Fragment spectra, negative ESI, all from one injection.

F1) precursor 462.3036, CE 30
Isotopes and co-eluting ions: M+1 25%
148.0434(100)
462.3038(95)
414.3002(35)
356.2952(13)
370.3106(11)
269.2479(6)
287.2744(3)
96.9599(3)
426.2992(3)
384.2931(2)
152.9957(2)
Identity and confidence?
Main product ions: 414.3002 C26H40NO3-, 148.0434 C5H10NO2S-. Likely formula C27H45NO3S ([M-H]-, ion C27H44NO3S-). Likely class: Carboxylic acids and derivatives. Confidence 0.96. Retention time: 6.8 min.

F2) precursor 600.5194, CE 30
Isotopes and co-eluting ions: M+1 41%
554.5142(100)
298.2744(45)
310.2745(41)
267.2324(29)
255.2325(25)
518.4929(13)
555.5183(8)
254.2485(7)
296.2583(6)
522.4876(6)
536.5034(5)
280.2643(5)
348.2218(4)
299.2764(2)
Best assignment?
Fragments: 554.5142 C34H68NO4-, 310.2745 C19H36NO2-, 298.2744 C18H36NO2-, 267.2324 C17H31O2-. The ion is C35H70NO6-. Likely class: Sphingolipids. Confidence 1.00. Retention time: 6.8 min.

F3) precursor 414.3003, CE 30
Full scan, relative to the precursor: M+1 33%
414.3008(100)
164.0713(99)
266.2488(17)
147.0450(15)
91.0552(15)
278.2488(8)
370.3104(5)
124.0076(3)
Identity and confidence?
Fragment formulas: 266.2488 C17H32NO-, 164.0713 C9H10NO2-. The ion is C26H40NO3-. Likely class: Carboxylic acids and derivatives. Confidence 1.00. Retention time: 6.8 min.

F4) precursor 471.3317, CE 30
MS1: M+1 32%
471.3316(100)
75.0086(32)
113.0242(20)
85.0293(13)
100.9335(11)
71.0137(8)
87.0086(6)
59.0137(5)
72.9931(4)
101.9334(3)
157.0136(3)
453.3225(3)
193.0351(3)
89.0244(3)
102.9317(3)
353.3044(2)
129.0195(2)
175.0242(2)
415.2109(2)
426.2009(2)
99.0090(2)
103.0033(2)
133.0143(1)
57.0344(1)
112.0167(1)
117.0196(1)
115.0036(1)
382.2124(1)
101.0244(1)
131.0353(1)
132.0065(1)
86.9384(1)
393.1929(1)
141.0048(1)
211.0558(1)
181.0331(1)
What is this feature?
Likely formula C26H48O7 ([M-H]-, ion C26H47O7-). Confidence 0.88. Retention time: 6.8 min.
Ranked candidates for C26H48O7 [M-H]-: CC(=CCOC1OC(C(=O)O)C(O)C(O)C1O)CCCC(C)CCCC(C)CCCC(C)C (in silico): 0.18; not listed: 0.82

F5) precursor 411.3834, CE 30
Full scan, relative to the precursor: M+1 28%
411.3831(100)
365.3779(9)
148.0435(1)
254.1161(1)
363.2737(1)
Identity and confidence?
The ion is C26H51O3-. Likely class: Fatty Acyls. Confidence 1.00. Retention time: 6.8 min.

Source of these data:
Species: Mus musculus
Acquired on: Thermo Orbitrap Exploris 120
Strain: C57BL/6J
Treatment: saline control (gavage)
Dose: 0 mg/kg
Time: 8 weeks
Extract: 80% methanol-water
Material: ileal contents
Data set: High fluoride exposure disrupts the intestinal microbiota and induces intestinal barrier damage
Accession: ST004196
